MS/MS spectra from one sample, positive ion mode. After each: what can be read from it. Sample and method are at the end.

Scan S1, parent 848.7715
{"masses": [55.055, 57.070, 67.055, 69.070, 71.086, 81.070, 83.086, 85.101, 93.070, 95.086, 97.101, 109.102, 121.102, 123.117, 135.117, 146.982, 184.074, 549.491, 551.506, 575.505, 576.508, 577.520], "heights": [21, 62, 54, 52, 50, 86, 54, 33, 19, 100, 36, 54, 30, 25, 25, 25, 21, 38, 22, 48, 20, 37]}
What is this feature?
Ion formula C53H102NO6+; adduct and structure open. Elutes at 7.5 min.
Assigned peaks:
577.520 C37H69O4+
575.505 C37H67O4+
551.506 C35H67O4+
549.491 C35H65O4+
184.074 C9H12O4+•
135.117 C10H15+
123.117 C9H15+
121.102 C9H13+
109.102 C8H13+
97.101 C7H13+
95.086 C7H11+
93.070 C7H9+
85.101 C6H13+
83.086 C6H11+
81.070 C6H9+
71.086 C5H11+
69.070 C5H9+
67.055 C5H7+
57.070 C4H9+
55.055 C4H7+

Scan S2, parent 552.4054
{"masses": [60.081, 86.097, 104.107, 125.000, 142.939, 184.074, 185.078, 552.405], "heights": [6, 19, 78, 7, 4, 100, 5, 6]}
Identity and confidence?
Fragments are those of a lysophosphatidylcholine. Mass fits LPC 20:0, C28H58NO7P, as [M+H]+. Branching and the place of the chain on the backbone are not determined. Elutes at 7.7 min.
Assigned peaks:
552.405 C28H59NO7P+ precursor
184.074 C5H15NO4P+
125.000 C2H6O4P+
104.107 C5H14NO+
86.097 C5H12N+
60.081 C3H10N+

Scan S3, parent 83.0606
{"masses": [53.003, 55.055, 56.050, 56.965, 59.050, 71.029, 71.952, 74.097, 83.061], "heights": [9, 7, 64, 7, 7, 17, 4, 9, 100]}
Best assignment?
C4H7N2+; most likely C4H6N2 as [M+H]+. No structure assigned. Elutes at 8.4 min.
Assigned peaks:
83.061 C4H7N2+ precursor
56.050 C3H6N+ loss of HCN
Candidates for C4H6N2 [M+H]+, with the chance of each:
Fomepizole, Cc1cn[nH]c1 (29%)
4-methylimidazole, Cc1cnc[nH]1 (6%)
none of these (65%)

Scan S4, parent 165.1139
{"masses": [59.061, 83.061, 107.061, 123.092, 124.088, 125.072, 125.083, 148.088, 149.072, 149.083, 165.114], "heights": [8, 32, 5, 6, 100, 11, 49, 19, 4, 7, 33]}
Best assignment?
Ion formula C8H13N4+; adduct and structure open. Elutes at 7.5 min.
Assigned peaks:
165.114 C8H13N4+ precursor
149.083 C7H9N4+ loss of CH4
148.088 C8H10N3+ loss of NH3
125.083 C5H9N4+ loss of C3H4
124.088 C6H10N3+ loss of C2H3N
123.092 C7H11N2+ loss of CH2N2
107.061 C6H7N2+ loss of C2H6N2
83.061 C4H7N2+ loss of C4H6N2
59.061 C2H7N2+

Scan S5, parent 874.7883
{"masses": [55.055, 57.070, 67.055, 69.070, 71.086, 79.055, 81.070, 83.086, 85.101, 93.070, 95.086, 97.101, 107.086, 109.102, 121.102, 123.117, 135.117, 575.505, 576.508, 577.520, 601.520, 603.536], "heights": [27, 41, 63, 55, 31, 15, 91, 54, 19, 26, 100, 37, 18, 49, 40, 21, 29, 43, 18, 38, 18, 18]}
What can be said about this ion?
triacylglycerol; TG 52:3; C55H100O6; [M+NH4]+. Elutes at 7.5 min.
Assigned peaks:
603.536 C39H71O4+
601.520 C39H69O4+
577.520 C37H69O4+
575.505 C37H67O4+
135.117 C10H15+
123.117 C9H15+
121.102 C9H13+
109.102 C8H13+
107.086 C8H11+
97.101 C7H13+
95.086 C7H11+
93.070 C7H9+
85.101 C6H13+
83.086 C6H11+
81.070 C6H9+
79.055 C6H7+
71.086 C5H11+
69.070 C5H9+
67.055 C5H7+
57.070 C4H9+
55.055 C4H7+

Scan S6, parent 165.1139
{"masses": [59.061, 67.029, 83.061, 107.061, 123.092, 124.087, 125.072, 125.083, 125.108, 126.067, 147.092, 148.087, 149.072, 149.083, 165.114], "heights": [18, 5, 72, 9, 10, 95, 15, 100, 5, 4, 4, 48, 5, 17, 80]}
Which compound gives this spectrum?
Ion formula C8H13N4+; adduct and structure open. Elutes at 7.7 min.
Assigned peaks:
165.114 C8H13N4+ precursor
149.083 C7H9N4+ loss of CH4
148.087 C8H10N3+ loss of NH3
125.108 C7H13N2+ loss of CN2
125.083 C5H9N4+ loss of C3H4
124.087 C6H10N3+ loss of C2H3N
123.092 C7H11N2+ loss of CH2N2
107.061 C6H7N2+ loss of C2H6N2
83.061 C4H7N2+ loss of C4H6N2
67.029 C3H3N2+ loss of C5H10N2
59.061 C2H7N2+

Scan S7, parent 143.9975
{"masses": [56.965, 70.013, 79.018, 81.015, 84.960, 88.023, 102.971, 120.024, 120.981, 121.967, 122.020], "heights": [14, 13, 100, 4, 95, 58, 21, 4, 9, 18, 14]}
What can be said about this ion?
No annotation. Elutes at 8.6 min.

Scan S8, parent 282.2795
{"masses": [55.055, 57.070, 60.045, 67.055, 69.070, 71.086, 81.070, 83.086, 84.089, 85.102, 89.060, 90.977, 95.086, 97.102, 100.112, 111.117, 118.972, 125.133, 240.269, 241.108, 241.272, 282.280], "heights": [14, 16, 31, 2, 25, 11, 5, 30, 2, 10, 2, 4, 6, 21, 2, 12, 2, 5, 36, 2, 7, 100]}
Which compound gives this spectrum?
Ion formula C18H36NO+; adduct and structure open. Elutes at 7.5 min.
Assigned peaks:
282.280 C18H36NO+ precursor
240.269 C16H34N+ loss of C2H2O
125.133 C9H17+
111.117 C8H15+
100.112 C6H14N+
97.102 C7H13+
95.086 C7H11+
85.102 C6H13+
83.086 C6H11+
81.070 C6H9+
71.086 C5H11+
69.070 C5H9+
67.055 C5H7+
60.045 C2H6NO+
57.070 C4H9+
55.055 C4H7+
Candidates, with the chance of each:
N-[(E)-hexadec-2-enyl]acetamide, CCCCCCCCCCCCCC=CCNC(C)=O as [M+H]+ (44%)
N-[(2S,3R)-3-hydroxyhexadecan-2-yl]acetamide, CCCCCCCCCCCCCC(O)C(C)NC(C)=O as [M+H-H2O]+ (8%)
none of these (48%)

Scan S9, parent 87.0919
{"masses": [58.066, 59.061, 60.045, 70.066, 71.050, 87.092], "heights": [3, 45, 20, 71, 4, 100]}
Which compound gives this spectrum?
C4H11N2+; most likely C4H10N2 as [M+H]+. No structure assigned. Elutes at 7.7 min.
Assigned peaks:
87.092 C4H11N2+ precursor
70.066 C4H8N+ loss of NH3
59.061 C2H7N2+ loss of C2H4
58.066 C3H8N+ loss of CH3N
Candidates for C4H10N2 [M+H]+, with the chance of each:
Piperazine, C1CNCCN1 (23%)
2-methylazetidin-2-amine, CC1(N)CCN1 (5%)
pyrrolidin-3-amine, NC1CCNC1 (4%)
none of these (68%)

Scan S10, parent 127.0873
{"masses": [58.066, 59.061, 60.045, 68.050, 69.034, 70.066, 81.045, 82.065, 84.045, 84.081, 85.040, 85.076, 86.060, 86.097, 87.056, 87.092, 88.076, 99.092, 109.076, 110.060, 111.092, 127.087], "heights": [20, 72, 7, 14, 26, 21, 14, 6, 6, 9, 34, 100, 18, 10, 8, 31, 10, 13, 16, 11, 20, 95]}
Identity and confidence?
C6H11N2O+; most likely C6H10N2O as [M+H]+. No structure assigned. Elutes at 7.4 min.
Assigned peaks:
127.087 C6H11N2O+ precursor
110.060 C6H8NO+ loss of NH3
109.076 C6H9N2+ loss of H2O
99.092 C5H11N2+ loss of CO
88.076 C4H10NO+ loss of C2HN
87.056 C3H7N2O+ loss of C3H4
86.060 C4H8NO+ loss of C2H3N
85.076 C4H9N2+ loss of C2H2O
85.040 C3H5N2O+ loss of C3H6
84.081 C5H10N+ loss of HNCO
84.045 C4H6NO+ loss of C2H5N
82.065 C5H8N+ loss of CH3NO
81.045 C4H5N2+ loss of C2H6O
70.066 C4H8N+ loss of C2H3NO
69.034 C4H5O+ loss of C2H6N2
68.050 C4H6N+ loss of C2H5NO
60.045 C2H6NO+ loss of C4H5N
59.061 C2H7N2+ loss of C4H4O
58.066 C3H8N+ loss of C3H3NO
Candidates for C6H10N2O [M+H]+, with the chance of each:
2,4-dimethyl-4,5-dihydro-1H-pyrimidin-6-one, CC1=NC(C)CC(=O)N1 (19%)
2,5-dimethyl-4,5-dihydro-1H-pyrimidin-6-one, CC1=NCC(C)C(=O)N1 (6%)
none of these (75%)

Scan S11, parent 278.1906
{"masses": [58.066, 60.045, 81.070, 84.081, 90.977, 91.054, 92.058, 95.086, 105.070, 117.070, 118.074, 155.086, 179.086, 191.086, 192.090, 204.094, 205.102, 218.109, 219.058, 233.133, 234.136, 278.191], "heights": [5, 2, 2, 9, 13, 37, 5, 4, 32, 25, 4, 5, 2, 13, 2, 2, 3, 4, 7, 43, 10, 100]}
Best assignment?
Ion formula C20H24N+; adduct and structure open. Likely class: Dibenzocycloheptenes. Elutes at 7.5 min.
Assigned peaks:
278.191 C20H24N+ precursor
233.133 C18H17+ loss of C2H7N
218.109 C17H14+•
205.102 C16H13+ loss of C4H11N
191.086 C15H11+ loss of C5H13N
179.086 C14H11+ loss of C6H13N
155.086 C12H11+
117.070 C9H9+
105.070 C8H9+
95.086 C7H11+
91.054 C7H7+
84.081 C5H10N+
81.070 C6H9+
58.066 C3H8N+

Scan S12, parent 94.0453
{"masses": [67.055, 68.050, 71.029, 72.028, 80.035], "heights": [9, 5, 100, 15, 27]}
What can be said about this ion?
Not annotated. Elutes at 8.5 min.

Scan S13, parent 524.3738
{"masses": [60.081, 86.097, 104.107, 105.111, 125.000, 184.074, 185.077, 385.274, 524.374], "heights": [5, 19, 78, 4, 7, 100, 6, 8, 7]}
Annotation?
lysophosphatidylcholine; LPC 18:0; C26H54NO7P; [M+H]+. Branching and the place of the chain on the backbone are not determined. Elutes at 7.7 min.
Assigned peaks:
524.374 C26H55NO7P+ precursor
385.274 C18H42O6P+
184.074 C5H15NO4P+
125.000 C2H6O4P+
104.107 C5H14NO+
86.097 C5H12N+
60.081 C3H10N+

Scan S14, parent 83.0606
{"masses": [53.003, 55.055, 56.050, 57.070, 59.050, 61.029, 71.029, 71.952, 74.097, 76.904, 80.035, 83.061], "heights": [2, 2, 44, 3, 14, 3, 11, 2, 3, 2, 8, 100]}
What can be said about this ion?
C4H7N2+; most likely C4H6N2 as [M+H]+. No structure assigned. Elutes at 8.8 min.
Assigned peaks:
83.061 C4H7N2+ precursor
56.050 C3H6N+ loss of HCN
Candidates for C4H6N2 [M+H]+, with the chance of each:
Fomepizole, Cc1cn[nH]c1 (29%)
4-methylimidazole, Cc1cnc[nH]1 (6%)
none of these (65%)

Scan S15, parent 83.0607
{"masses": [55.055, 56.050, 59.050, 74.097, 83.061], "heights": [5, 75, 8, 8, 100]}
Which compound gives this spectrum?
C4H7N2+; most likely C4H6N2 as [M+H]+. No structure assigned. Elutes at 7.9 min.
Assigned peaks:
83.061 C4H7N2+ precursor
56.050 C3H6N+ loss of HCN
Candidates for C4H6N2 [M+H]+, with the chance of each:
Fomepizole, Cc1cn[nH]c1 (29%)
4-methylimidazole, Cc1cnc[nH]1 (6%)
none of these (65%)

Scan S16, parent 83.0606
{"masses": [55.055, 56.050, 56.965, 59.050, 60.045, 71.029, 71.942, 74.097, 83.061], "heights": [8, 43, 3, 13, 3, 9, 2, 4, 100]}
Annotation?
C4H7N2+; most likely C4H6N2 as [M+H]+. No structure assigned. Elutes at 9.0 min.
Assigned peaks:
83.061 C4H7N2+ precursor
56.050 C3H6N+ loss of HCN
Candidates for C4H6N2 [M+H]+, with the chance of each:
Fomepizole, Cc1cn[nH]c1 (29%)
4-methylimidazole, Cc1cnc[nH]1 (6%)
none of these (65%)

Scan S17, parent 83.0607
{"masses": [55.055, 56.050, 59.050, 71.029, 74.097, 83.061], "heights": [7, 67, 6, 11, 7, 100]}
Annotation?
C4H7N2+; most likely C4H6N2 as [M+H]+. No structure assigned. Elutes at 8.3 min.
Assigned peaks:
83.061 C4H7N2+ precursor
56.050 C3H6N+ loss of HCN
Candidates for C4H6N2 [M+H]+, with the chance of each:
Fomepizole, Cc1cn[nH]c1 (30%)
4-methylimidazole, Cc1cnc[nH]1 (6%)
none of these (64%)

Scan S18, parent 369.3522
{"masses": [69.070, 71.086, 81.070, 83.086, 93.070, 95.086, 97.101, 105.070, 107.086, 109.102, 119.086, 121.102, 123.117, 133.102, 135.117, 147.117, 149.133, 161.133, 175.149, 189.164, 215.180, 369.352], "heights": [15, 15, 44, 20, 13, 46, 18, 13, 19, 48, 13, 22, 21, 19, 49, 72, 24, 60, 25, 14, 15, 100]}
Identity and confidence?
Ion formula C27H45+; adduct and structure open. Elutes at 7.5 min.
Assigned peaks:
369.352 C27H45+ precursor
215.180 C16H23+
189.164 C14H21+
175.149 C13H19+
161.133 C12H17+
149.133 C11H17+
147.117 C11H15+
135.117 C10H15+
133.102 C10H13+
123.117 C9H15+
121.102 C9H13+
119.086 C9H11+
109.102 C8H13+
107.086 C8H11+
105.070 C8H9+
97.101 C7H13+
95.086 C7H11+
93.070 C7H9+
83.086 C6H11+
81.070 C6H9+
71.086 C5H11+
69.070 C5H9+

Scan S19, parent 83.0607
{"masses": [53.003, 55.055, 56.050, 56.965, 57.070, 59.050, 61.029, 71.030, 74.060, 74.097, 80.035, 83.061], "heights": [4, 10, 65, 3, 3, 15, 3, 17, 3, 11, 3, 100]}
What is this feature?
C4H7N2+; most likely C4H6N2 as [M+H]+. No structure assigned. Elutes at 8.6 min.
Assigned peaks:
83.061 C4H7N2+ precursor
56.050 C3H6N+ loss of HCN
Candidates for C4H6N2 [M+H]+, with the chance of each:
Fomepizole, Cc1cn[nH]c1 (29%)
4-methylimidazole, Cc1cnc[nH]1 (6%)
none of these (65%)

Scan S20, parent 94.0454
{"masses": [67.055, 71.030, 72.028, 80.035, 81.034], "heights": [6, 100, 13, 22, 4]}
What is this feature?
Unknown. Elutes at 8.7 min.

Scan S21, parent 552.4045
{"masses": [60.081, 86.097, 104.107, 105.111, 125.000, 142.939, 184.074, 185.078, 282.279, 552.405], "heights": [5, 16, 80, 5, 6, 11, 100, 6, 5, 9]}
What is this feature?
LPC 20:0, C28H58NO7P, [M+H]+; lysophosphatidylcholine by its class-specific fragments. Branching and the place of the chain on the backbone are not determined. Elutes at 7.5 min.
Assigned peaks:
552.405 C28H59NO7P+ precursor
282.279 C18H36NO+
184.074 C5H15NO4P+
125.000 C2H6O4P+
104.107 C5H14NO+
86.097 C5H12N+
60.081 C3H10N+

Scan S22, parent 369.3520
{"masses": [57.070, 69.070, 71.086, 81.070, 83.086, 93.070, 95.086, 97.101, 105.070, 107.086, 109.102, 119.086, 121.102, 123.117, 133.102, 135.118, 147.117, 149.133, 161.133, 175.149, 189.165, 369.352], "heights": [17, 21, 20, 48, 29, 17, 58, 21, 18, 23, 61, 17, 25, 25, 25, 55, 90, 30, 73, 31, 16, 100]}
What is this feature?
Ion formula C27H45+; adduct and structure open. Elutes at 7.7 min.
Assigned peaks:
369.352 C27H45+ precursor
189.165 C14H21+
175.149 C13H19+
161.133 C12H17+
149.133 C11H17+
147.117 C11H15+
135.118 C10H15+
133.102 C10H13+
123.117 C9H15+
121.102 C9H13+
119.086 C9H11+
109.102 C8H13+
107.086 C8H11+
105.070 C8H9+
97.101 C7H13+
95.086 C7H11+
93.070 C7H9+
83.086 C6H11+
81.070 C6H9+
71.086 C5H11+
69.070 C5H9+
57.070 C4H9+

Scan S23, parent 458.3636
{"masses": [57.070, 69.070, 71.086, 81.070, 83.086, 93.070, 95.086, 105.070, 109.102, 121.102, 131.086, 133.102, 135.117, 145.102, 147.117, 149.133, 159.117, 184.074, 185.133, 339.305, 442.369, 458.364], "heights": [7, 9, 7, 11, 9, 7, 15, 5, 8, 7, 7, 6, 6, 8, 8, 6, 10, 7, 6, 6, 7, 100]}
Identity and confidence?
Formula only (level 4): ion C29H48NO3+; adduct uncertain. Elutes at 7.5 min.
Assigned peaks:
458.364 C29H48NO3+ precursor
339.305 C25H39+
185.133 C14H17+
159.117 C12H15+
149.133 C11H17+
147.117 C11H15+
145.102 C11H13+
135.117 C10H15+
133.102 C10H13+
131.086 C10H11+
121.102 C9H13+
109.102 C8H13+
105.070 C8H9+
95.086 C7H11+
93.070 C7H9+
83.086 C6H11+
81.070 C6H9+
71.086 C5H11+
69.070 C5H9+
57.070 C4H9+

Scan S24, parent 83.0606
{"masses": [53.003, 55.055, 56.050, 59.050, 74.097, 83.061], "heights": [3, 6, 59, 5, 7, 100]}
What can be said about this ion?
C4H7N2+; most likely C4H6N2 as [M+H]+. No structure assigned. Elutes at 8.1 min.
Assigned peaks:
83.061 C4H7N2+ precursor
56.050 C3H6N+ loss of HCN
Candidates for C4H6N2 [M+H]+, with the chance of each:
Fomepizole, Cc1cn[nH]c1 (29%)
4-methylimidazole, Cc1cnc[nH]1 (6%)
none of these (65%)

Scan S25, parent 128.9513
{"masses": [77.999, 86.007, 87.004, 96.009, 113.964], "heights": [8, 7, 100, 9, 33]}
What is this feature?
No confident match or formula. Elutes at 8.3 min.

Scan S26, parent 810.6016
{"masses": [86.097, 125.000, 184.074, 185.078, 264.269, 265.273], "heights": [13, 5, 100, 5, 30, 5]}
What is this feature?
[M+H]+ of PC 38:4, C46H84NO8P. Elutes at 7.5 min.
Assigned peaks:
264.269 C18H34N+
184.074 C5H15NO4P+
125.000 C2H6O4P+
86.097 C5H12N+

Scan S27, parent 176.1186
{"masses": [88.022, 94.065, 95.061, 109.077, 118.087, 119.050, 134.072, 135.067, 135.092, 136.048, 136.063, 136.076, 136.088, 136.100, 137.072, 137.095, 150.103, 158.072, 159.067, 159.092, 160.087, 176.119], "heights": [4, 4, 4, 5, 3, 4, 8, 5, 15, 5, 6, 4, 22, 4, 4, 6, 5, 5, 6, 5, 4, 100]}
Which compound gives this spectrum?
Ion formula C10H14N3+; adduct and structure open. Elutes at 7.5 min.
Assigned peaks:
176.119 C10H14N3+ precursor
160.087 C9H10N3+ loss of CH4
159.092 C10H11N2+ loss of NH3
150.103 C8H12N3+ loss of C2H2
137.095 C7H11N3+•
136.100 C8H12N2+•
136.088 C7H10N3+ loss of C3H4
135.092 C8H11N2+ loss of C2H3N
134.072 C7H8N3+ loss of C3H6
109.077 C6H9N2+ loss of C4H5N
95.061 C5H7N2+ loss of C5H7N
94.065 C6H8N+ loss of C4H6N2

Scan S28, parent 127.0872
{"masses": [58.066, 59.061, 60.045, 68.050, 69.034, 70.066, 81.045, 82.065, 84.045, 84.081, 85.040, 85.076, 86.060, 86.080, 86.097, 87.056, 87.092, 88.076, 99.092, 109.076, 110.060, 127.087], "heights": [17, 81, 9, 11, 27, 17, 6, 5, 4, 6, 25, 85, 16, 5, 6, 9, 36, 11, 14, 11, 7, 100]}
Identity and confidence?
Ion formula C6H11N2O+; adduct and structure open. Elutes at 7.6 min.
Assigned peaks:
127.087 C6H11N2O+ precursor
110.060 C6H8NO+ loss of NH3
109.076 C6H9N2+ loss of H2O
99.092 C5H11N2+ loss of CO
88.076 C4H10NO+ loss of C2HN
87.056 C3H7N2O+ loss of C3H4
86.060 C4H8NO+ loss of C2H3N
85.076 C4H9N2+ loss of C2H2O
85.040 C3H5N2O+ loss of C3H6
84.081 C5H10N+ loss of HNCO
84.045 C4H6NO+ loss of C2H5N
82.065 C5H8N+ loss of CH3NO
81.045 C4H5N2+ loss of C2H6O
70.066 C4H8N+ loss of C2H3NO
69.034 C4H5O+ loss of C2H6N2
68.050 C4H6N+ loss of C2H5NO
60.045 C2H6NO+ loss of C4H5N
59.061 C2H7N2+ loss of C4H4O
58.066 C3H8N+ loss of C3H3NO

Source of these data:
Species: Mus musculus
Instrument: Q Exactive
Preparation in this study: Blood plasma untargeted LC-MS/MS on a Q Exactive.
Material: blood plasma
Time: 10 weeks
Dataset: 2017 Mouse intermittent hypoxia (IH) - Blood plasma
Tags: intermittent hypoxia, Blood plasma
